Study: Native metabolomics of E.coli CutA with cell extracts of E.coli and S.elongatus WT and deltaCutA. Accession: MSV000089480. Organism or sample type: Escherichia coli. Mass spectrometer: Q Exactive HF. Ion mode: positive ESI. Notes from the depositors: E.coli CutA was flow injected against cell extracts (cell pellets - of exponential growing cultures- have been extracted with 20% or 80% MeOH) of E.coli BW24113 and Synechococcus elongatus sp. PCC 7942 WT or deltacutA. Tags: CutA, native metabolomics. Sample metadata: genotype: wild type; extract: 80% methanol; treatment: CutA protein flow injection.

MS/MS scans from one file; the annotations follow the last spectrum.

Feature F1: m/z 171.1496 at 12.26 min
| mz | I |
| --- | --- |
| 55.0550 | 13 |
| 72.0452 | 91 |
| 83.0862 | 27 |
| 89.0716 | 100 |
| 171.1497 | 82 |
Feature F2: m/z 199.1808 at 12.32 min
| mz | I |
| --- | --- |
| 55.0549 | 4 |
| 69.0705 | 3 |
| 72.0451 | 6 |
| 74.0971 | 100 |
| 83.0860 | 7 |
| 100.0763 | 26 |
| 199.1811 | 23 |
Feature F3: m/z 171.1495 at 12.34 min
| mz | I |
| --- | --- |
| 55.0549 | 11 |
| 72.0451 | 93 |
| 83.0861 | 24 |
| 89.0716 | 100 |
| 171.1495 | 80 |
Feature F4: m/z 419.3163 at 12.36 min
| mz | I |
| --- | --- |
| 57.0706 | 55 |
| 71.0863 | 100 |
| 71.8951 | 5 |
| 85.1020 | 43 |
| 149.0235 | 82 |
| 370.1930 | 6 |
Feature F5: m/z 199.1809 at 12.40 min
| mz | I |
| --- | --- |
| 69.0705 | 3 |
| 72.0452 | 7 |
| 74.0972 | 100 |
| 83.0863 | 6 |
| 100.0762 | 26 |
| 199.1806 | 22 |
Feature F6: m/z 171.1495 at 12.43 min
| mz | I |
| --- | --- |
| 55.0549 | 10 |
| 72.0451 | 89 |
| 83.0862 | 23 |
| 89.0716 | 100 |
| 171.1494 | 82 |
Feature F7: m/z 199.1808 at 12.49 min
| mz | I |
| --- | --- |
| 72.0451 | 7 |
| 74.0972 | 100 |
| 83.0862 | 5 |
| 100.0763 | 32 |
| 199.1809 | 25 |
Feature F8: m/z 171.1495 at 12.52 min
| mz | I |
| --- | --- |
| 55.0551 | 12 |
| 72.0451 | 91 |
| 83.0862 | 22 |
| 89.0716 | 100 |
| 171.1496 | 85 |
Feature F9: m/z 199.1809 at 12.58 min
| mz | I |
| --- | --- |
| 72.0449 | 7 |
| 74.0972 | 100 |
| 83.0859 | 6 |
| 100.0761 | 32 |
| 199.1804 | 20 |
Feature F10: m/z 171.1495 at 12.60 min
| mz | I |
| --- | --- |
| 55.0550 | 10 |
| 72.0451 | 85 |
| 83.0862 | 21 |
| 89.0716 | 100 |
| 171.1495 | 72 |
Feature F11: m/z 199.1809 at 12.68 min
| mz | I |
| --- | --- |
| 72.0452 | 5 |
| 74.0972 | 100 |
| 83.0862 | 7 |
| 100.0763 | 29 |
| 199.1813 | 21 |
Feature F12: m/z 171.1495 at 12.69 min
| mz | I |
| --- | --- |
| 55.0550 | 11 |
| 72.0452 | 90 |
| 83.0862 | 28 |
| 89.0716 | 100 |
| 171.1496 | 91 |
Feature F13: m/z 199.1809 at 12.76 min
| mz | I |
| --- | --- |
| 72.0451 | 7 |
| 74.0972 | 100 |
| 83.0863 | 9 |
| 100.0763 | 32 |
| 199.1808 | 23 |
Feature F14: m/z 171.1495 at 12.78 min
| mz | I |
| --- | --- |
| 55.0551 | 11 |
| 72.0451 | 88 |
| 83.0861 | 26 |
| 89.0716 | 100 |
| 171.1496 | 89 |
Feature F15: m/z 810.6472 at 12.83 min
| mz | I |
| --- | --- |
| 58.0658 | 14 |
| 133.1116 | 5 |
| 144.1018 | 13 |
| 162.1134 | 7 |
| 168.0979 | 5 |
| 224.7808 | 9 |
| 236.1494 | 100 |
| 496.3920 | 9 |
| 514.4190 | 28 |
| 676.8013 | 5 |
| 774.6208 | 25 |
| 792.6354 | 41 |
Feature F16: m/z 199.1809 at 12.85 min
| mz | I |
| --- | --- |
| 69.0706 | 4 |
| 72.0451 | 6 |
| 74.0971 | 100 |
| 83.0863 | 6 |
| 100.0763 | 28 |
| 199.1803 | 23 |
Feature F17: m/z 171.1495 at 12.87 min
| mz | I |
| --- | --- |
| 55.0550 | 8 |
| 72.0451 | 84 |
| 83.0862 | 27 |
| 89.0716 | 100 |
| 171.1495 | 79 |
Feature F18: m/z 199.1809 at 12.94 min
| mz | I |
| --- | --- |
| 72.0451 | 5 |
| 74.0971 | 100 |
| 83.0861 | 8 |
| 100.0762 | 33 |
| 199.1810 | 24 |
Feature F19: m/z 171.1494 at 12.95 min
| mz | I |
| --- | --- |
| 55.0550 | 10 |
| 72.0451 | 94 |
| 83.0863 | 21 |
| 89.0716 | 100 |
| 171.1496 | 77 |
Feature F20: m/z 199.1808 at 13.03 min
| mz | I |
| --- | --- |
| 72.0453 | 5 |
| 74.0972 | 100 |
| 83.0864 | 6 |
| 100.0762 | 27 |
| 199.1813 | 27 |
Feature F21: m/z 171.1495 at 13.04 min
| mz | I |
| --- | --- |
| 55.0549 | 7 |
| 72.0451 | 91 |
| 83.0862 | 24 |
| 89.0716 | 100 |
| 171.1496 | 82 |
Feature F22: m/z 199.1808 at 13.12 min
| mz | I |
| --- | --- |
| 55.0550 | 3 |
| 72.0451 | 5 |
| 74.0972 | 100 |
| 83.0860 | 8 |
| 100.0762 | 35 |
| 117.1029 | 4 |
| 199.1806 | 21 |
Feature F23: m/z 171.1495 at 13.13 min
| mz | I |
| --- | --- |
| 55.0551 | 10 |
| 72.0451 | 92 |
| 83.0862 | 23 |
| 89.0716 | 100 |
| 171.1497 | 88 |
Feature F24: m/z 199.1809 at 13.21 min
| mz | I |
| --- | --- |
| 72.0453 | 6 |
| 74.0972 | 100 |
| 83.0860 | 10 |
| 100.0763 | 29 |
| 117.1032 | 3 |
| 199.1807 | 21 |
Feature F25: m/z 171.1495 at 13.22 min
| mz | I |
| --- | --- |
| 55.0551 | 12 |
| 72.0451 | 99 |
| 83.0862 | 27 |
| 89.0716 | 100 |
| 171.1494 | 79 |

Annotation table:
F1 (171.1496): Ion C9H19N2O+, likely [M+H]+ of C9H18N2O; structure open.
Peaks: 55.0550 = C4H7+ | 72.0452 = C3H6NO+ loss of C6H13N | 83.0862 = C6H11+ loss of C3H8N2O | 89.0716 = C3H9N2O+ loss of C6H10 | 171.1497 = C9H19N2O+ (precursor)
Possible structures for C9H18N2O [M+H]+ (probability): 3-Cyclohexyl-1,1-dimethylurea, CN(C)C(=O)NC1CCCCC1, p=28% | not listed, p=72%
F2 (199.1808): Ion C11H23N2O+, likely [M+H]+ of C11H22N2O; structure open.
Peaks: 72.0451 = C3H6NO+ | 74.0971 = C4H12N+ | 83.0860 = C6H11+ | 100.0763 = C5H10NO+ loss of C6H13N | 199.1811 = C11H23N2O+ (precursor)
Possible structures for C11H22N2O [M+H]+ (probability): 3-cyclohexyl-1,1-diethylurea, CCN(CC)C(=O)NC1CCCCC1, p=20% | not listed, p=80%
F3 (171.1495): Ion C9H19N2O+, likely [M+H]+ of C9H18N2O; structure open.
Peaks: 55.0549 = C4H7+ | 72.0451 = C3H6NO+ loss of C6H13N | 83.0861 = C6H11+ loss of C3H8N2O | 89.0716 = C3H9N2O+ loss of C6H10 | 171.1495 = C9H19N2O+ (precursor)
Possible structures for C9H18N2O [M+H]+ (probability): 3-Cyclohexyl-1,1-dimethylurea, CN(C)C(=O)NC1CCCCC1, p=28% | not listed, p=72%
F4 (419.3163): Not annotated.
F5 (199.1809): Ion C11H23N2O+, likely [M+H]+ of C11H22N2O; structure open. Class: Organic carbonic acids and derivatives.
Peaks: 72.0452 = C3H6NO+ | 74.0972 = C4H12N+ | 83.0863 = C6H11+ | 100.0762 = C5H10NO+ loss of C6H13N | 199.1806 = C11H23N2O+ (precursor)
Possible structures for C11H22N2O [M+H]+ (probability): 3-cyclohexyl-1,1-diethylurea, CCN(CC)C(=O)NC1CCCCC1, p=20% | not listed, p=80%
F6 (171.1495): Ion C9H19N2O+, likely [M+H]+ of C9H18N2O; structure open.
Peaks: 55.0549 = C4H7+ | 72.0451 = C3H6NO+ loss of C6H13N | 83.0862 = C6H11+ loss of C3H8N2O | 89.0716 = C3H9N2O+ loss of C6H10 | 171.1494 = C9H19N2O+ (precursor)
Possible structures for C9H18N2O [M+H]+ (probability): 3-Cyclohexyl-1,1-dimethylurea, CN(C)C(=O)NC1CCCCC1, p=28% | not listed, p=72%
F7 (199.1808): Ion C11H23N2O+, likely [M+H]+ of C11H22N2O; structure open.
Peaks: 72.0451 = C3H6NO+ | 74.0972 = C4H12N+ | 83.0862 = C6H11+ | 100.0763 = C5H10NO+ loss of C6H13N | 199.1809 = C11H23N2O+ (precursor)
Possible structures for C11H22N2O [M+H]+ (probability): 3-cyclohexyl-1,1-diethylurea, CCN(CC)C(=O)NC1CCCCC1, p=20% | not listed, p=80%
F8 (171.1495): Ion C9H19N2O+, likely [M+H]+ of C9H18N2O; structure open.
Peaks: 55.0551 = C4H7+ | 72.0451 = C3H6NO+ loss of C6H13N | 83.0862 = C6H11+ loss of C3H8N2O | 89.0716 = C3H9N2O+ loss of C6H10 | 171.1496 = C9H19N2O+ (precursor)
Possible structures for C9H18N2O [M+H]+ (probability): 3-Cyclohexyl-1,1-dimethylurea, CN(C)C(=O)NC1CCCCC1, p=28% | not listed, p=72%
F9 (199.1809): Ion C11H23N2O+, likely [M+H]+ of C11H22N2O; structure open.
Peaks: 72.0449 = C3H6NO+ | 74.0972 = C4H12N+ | 83.0859 = C6H11+ | 100.0761 = C5H10NO+ loss of C6H13N | 199.1804 = C11H23N2O+ (precursor)
Possible structures for C11H22N2O [M+H]+ (probability): 3-cyclohexyl-1,1-diethylurea, CCN(CC)C(=O)NC1CCCCC1, p=20% | not listed, p=80%
F10 (171.1495): Ion C9H19N2O+, likely [M+H]+ of C9H18N2O; structure open.
Peaks: 55.0550 = C4H7+ | 72.0451 = C3H6NO+ loss of C6H13N | 83.0862 = C6H11+ loss of C3H8N2O | 89.0716 = C3H9N2O+ loss of C6H10 | 171.1495 = C9H19N2O+ (precursor)
Possible structures for C9H18N2O [M+H]+ (probability): 3-Cyclohexyl-1,1-dimethylurea, CN(C)C(=O)NC1CCCCC1, p=28% | not listed, p=72%
F11 (199.1809): Ion C11H23N2O+, likely [M+H]+ of C11H22N2O; structure open. Class: Organic carbonic acids and derivatives.
Peaks: 72.0452 = C3H6NO+ | 74.0972 = C4H12N+ | 83.0862 = C6H11+ | 100.0763 = C5H10NO+ loss of C6H13N | 199.1813 = C11H23N2O+ (precursor)
Possible structures for C11H22N2O [M+H]+ (probability): 3-cyclohexyl-1,1-diethylurea, CCN(CC)C(=O)NC1CCCCC1, p=20% | not listed, p=80%
F12 (171.1495): Ion C9H19N2O+, likely [M+H]+ of C9H18N2O; structure open.
Peaks: 55.0550 = C4H7+ | 72.0452 = C3H6NO+ loss of C6H13N | 83.0862 = C6H11+ loss of C3H8N2O | 89.0716 = C3H9N2O+ loss of C6H10 | 171.1496 = C9H19N2O+ (precursor)
Possible structures for C9H18N2O [M+H]+ (probability): 3-Cyclohexyl-1,1-dimethylurea, CN(C)C(=O)NC1CCCCC1, p=28% | not listed, p=72%
F13 (199.1809): Ion C11H23N2O+, likely [M+H]+ of C11H22N2O; structure open.
Peaks: 72.0451 = C3H6NO+ | 74.0972 = C4H12N+ | 83.0863 = C6H11+ | 100.0763 = C5H10NO+ loss of C6H13N | 199.1808 = C11H23N2O+ (precursor)
Possible structures for C11H22N2O [M+H]+ (probability): 3-cyclohexyl-1,1-diethylurea, CCN(CC)C(=O)NC1CCCCC1, p=20% | not listed, p=80%
F14 (171.1495): Ion C9H19N2O+, likely [M+H]+ of C9H18N2O; structure open.
Peaks: 55.0551 = C4H7+ | 72.0451 = C3H6NO+ loss of C6H13N | 83.0861 = C6H11+ loss of C3H8N2O | 89.0716 = C3H9N2O+ loss of C6H10 | 171.1496 = C9H19N2O+ (precursor)
Possible structures for C9H18N2O [M+H]+ (probability): 3-Cyclohexyl-1,1-dimethylurea, CN(C)C(=O)NC1CCCCC1, p=28% | not listed, p=72%
F15 (810.6472): Unknown.
F16 (199.1809): Ion C11H23N2O+, likely [M+H]+ of C11H22N2O; structure open.
Peaks: 72.0451 = C3H6NO+ | 74.0971 = C4H12N+ | 83.0863 = C6H11+ | 100.0763 = C5H10NO+ loss of C6H13N | 199.1803 = C11H23N2O+ (precursor)
Possible structures for C11H22N2O [M+H]+ (probability): 3-cyclohexyl-1,1-diethylurea, CCN(CC)C(=O)NC1CCCCC1, p=20% | not listed, p=80%
F17 (171.1495): Ion C9H19N2O+, likely [M+H]+ of C9H18N2O; structure open.
Peaks: 55.0550 = C4H7+ | 72.0451 = C3H6NO+ loss of C6H13N | 83.0862 = C6H11+ loss of C3H8N2O | 89.0716 = C3H9N2O+ loss of C6H10 | 171.1495 = C9H19N2O+ (precursor)
Possible structures for C9H18N2O [M+H]+ (probability): 3-Cyclohexyl-1,1-dimethylurea, CN(C)C(=O)NC1CCCCC1, p=28% | not listed, p=72%
F18 (199.1809): Ion C11H23N2O+, likely [M+H]+ of C11H22N2O; structure open.
Peaks: 72.0451 = C3H6NO+ | 74.0971 = C4H12N+ | 83.0861 = C6H11+ | 100.0762 = C5H10NO+ loss of C6H13N | 199.1810 = C11H23N2O+ (precursor)
Possible structures for C11H22N2O [M+H]+ (probability): 3-cyclohexyl-1,1-diethylurea, CCN(CC)C(=O)NC1CCCCC1, p=20% | not listed, p=80%
F19 (171.1494): Ion C9H19N2O+, likely [M+H]+ of C9H18N2O; structure open.
Peaks: 55.0550 = C4H7+ | 72.0451 = C3H6NO+ loss of C6H13N | 83.0863 = C6H11+ loss of C3H8N2O | 89.0716 = C3H9N2O+ loss of C6H10 | 171.1496 = C9H19N2O+ (precursor)
Possible structures for C9H18N2O [M+H]+ (probability): 3-Cyclohexyl-1,1-dimethylurea, CN(C)C(=O)NC1CCCCC1, p=28% | not listed, p=72%
F20 (199.1808): Ion C11H23N2O+, likely [M+H]+ of C11H22N2O; structure open.
Peaks: 72.0453 = C3H6NO+ | 74.0972 = C4H12N+ | 83.0864 = C6H11+ | 100.0762 = C5H10NO+ loss of C6H13N | 199.1813 = C11H23N2O+ (precursor)
Possible structures for C11H22N2O [M+H]+ (probability): 3-cyclohexyl-1,1-diethylurea, CCN(CC)C(=O)NC1CCCCC1, p=20% | not listed, p=80%
F21 (171.1495): Ion C9H19N2O+, likely [M+H]+ of C9H18N2O; structure open.
Peaks: 55.0549 = C4H7+ | 72.0451 = C3H6NO+ loss of C6H13N | 83.0862 = C6H11+ loss of C3H8N2O | 89.0716 = C3H9N2O+ loss of C6H10 | 171.1496 = C9H19N2O+ (precursor)
Possible structures for C9H18N2O [M+H]+ (probability): 3-Cyclohexyl-1,1-dimethylurea, CN(C)C(=O)NC1CCCCC1, p=28% | not listed, p=72%
F22 (199.1808): Ion C11H23N2O+, likely [M+H]+ of C11H22N2O; structure open. Class: Organic carbonic acids and derivatives.
Peaks: 72.0451 = C3H6NO+ | 74.0972 = C4H12N+ | 83.0860 = C6H11+ | 100.0762 = C5H10NO+ loss of C6H13N | 117.1029 = C5H13N2O+ loss of C6H10 | 199.1806 = C11H23N2O+ (precursor)
Possible structures for C11H22N2O [M+H]+ (probability): 3-cyclohexyl-1,1-diethylurea, CCN(CC)C(=O)NC1CCCCC1, p=20% | not listed, p=80%
F23 (171.1495): Ion C9H19N2O+, likely [M+H]+ of C9H18N2O; structure open.
Peaks: 55.0551 = C4H7+ | 72.0451 = C3H6NO+ loss of C6H13N | 83.0862 = C6H11+ loss of C3H8N2O | 89.0716 = C3H9N2O+ loss of C6H10 | 171.1497 = C9H19N2O+ (precursor)
Possible structures for C9H18N2O [M+H]+ (probability): 3-Cyclohexyl-1,1-dimethylurea, CN(C)C(=O)NC1CCCCC1, p=28% | not listed, p=72%
F24 (199.1809): Ion C11H23N2O+, likely [M+H]+ of C11H22N2O; structure open.
Peaks: 72.0453 = C3H6NO+ | 74.0972 = C4H12N+ | 83.0860 = C6H11+ | 100.0763 = C5H10NO+ loss of C6H13N | 199.1807 = C11H23N2O+ (precursor)
Possible structures for C11H22N2O [M+H]+ (probability): 3-cyclohexyl-1,1-diethylurea, CCN(CC)C(=O)NC1CCCCC1, p=20% | not listed, p=80%
F25 (171.1495): Ion C9H19N2O+, likely [M+H]+ of C9H18N2O; structure open.
Peaks: 55.0551 = C4H7+ | 72.0451 = C3H6NO+ loss of C6H13N | 83.0862 = C6H11+ loss of C3H8N2O | 89.0716 = C3H9N2O+ loss of C6H10 | 171.1494 = C9H19N2O+ (precursor)
Possible structures for C9H18N2O [M+H]+ (probability): 3-Cyclohexyl-1,1-dimethylurea, CN(C)C(=O)NC1CCCCC1, p=28% | not listed, p=72%
